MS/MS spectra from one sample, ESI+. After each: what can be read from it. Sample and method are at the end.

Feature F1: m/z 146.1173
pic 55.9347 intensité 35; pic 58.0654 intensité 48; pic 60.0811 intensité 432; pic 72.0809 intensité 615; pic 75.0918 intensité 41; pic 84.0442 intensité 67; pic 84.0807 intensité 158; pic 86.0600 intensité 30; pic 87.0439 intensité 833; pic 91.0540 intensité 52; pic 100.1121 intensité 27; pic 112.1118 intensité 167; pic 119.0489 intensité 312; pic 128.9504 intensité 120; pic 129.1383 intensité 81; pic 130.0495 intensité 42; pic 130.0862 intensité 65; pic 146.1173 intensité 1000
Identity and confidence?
Composition C7H16NO2+; not identified further. (p = 1.00). It comes off at 0.4 min.

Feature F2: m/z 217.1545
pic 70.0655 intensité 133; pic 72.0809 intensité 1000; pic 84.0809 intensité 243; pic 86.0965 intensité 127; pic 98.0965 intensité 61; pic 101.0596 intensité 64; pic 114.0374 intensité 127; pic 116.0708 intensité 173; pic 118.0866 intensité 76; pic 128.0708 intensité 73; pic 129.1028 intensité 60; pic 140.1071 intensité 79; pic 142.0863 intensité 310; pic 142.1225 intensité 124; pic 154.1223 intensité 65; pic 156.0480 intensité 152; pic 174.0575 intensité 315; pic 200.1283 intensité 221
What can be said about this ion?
Fragments: 142.0863 C7H12NO2+, 84.0809 C5H10N+, 72.0809 C4H10N+. Ion C10H21N2O3+, likely [M+H]+ of C10H20N2O3; structure open. (p = 0.92). It comes off at 0.5 min.
Structure candidates for C10H20N2O3 [M+H]+, most likely first: 0.06 2-(5-aminopentanoylamino)-3-methylbutanoic acid, CC(C)C(NC(=O)CCCCN)C(=O)O; 0.04 2-(3-aminopentanoylamino)-3-methylbutanoic acid, CCC(N)CC(=O)NC(C(=O)O)C(C)C; 0.03 Valylvaline, CC(C)C(N)C(=O)NC(C(=O)O)C(C)C; 0.87 not listed

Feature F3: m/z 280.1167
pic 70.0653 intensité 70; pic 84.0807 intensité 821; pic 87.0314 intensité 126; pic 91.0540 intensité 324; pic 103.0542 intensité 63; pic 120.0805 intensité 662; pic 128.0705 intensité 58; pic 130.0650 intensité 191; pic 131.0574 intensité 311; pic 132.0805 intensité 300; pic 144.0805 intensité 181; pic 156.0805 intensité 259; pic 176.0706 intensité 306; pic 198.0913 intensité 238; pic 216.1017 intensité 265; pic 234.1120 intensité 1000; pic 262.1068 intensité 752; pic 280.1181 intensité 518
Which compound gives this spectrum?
Fragments: 262.1068 C14H16NO4+, 234.1120 C13H16NO3+, 120.0805 C8H10N+, 84.0807 C5H10N+. Composition C14H18NO5+; not identified further. Class: Carboxylic acids and derivatives. (p = 0.99). It comes off at 0.5 min.
Structure candidates for C14H19NO6 [M+H-H2O]+, most likely first: 0.27 O=C(O)C(Cc1ccccc1)NCC(=O)C(O)C(O)CO; 0.11 O=C(O)C(Cc1ccccc1)NCC1(O)OCC(O)C1O; 0.62 not listed

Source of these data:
Sample origin: Rattus norvegicus
MS platform: Q Exactive
Run details: material: cecum; extract: 50% MeOH; setting: site MI; method: C18 reverse phase, positive mode, Q Exactive
Study: CMI - SEED - Cecum Metabolomics
Keywords: rat, cecum, SEED, CMI
MassIVE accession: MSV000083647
